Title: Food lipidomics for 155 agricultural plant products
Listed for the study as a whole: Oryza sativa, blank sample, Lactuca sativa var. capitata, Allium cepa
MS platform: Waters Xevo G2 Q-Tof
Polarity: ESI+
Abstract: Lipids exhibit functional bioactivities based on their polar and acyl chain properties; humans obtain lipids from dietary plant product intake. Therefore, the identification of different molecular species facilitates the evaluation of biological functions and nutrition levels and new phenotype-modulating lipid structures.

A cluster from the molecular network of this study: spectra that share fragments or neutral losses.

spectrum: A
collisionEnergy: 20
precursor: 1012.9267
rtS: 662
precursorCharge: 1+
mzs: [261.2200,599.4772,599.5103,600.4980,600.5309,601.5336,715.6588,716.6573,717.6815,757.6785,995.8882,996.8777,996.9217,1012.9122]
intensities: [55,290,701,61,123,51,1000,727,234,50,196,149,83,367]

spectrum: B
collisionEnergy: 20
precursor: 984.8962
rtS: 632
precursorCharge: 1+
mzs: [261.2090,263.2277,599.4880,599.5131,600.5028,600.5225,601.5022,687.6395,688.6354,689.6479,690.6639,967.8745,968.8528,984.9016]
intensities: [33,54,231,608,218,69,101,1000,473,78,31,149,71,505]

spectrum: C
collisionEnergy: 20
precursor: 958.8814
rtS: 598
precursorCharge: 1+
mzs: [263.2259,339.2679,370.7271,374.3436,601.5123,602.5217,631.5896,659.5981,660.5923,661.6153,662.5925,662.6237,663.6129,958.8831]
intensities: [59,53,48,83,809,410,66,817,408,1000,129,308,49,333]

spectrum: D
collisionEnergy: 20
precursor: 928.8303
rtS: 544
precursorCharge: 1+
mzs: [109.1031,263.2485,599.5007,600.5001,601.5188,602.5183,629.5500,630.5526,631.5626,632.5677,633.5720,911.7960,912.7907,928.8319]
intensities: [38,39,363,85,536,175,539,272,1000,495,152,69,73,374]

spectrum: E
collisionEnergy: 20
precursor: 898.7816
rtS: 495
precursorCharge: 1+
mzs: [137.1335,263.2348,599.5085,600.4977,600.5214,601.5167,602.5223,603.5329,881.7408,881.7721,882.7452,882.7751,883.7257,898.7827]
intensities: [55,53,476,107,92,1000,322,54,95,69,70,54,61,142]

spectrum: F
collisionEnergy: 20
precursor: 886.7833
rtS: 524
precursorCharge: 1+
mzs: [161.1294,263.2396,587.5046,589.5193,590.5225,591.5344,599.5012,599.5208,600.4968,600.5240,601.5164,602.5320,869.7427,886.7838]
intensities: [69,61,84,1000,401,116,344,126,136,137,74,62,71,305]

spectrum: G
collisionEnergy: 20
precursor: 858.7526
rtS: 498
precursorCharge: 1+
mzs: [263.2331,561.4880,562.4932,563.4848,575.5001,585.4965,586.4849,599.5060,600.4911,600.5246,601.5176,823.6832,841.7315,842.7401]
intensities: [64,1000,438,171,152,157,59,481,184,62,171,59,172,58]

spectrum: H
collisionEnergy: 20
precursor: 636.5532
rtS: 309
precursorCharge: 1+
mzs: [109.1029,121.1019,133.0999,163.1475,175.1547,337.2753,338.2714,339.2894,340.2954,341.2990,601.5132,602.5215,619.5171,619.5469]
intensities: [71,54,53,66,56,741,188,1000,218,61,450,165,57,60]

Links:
D - H: 292.2771 (+C20H36O)
C - H: 322.3282 (+C22H42O)
D - F: 42.0470 (+C3H6)
E - F: 11.9982 (+C)
F - G: 28.0307 (+C2H4)
A - E: 114.1451 (+C8H18)
B - E: 86.1147 (+C6H14)

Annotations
H: Head-group and chain ions give diacylglycerol: DG 18:1_18:2, C39H70O5, [M+NH4]+.
D: Composition C59H110NO6+; not identified further. Likely class: Glycerolipids. (p = 0.98)
C: Composition C61H116NO6+; not identified further. Likely class: Glycerolipids. (p = 1.00)
F: triacylglycerol; TG 53:4; C56H100O6; [M+NH4]+.
E: Composition C57H104NO6+; not identified further. (p = 1.00)
G: triacylglycerol; TG 51:4; C54H96O6; [M+NH4]+.
A: Composition C65H122NO6+; not identified further.
B: Composition C63H118NO6+; not identified further. Likely class: Glycerolipids. (p = 0.99)
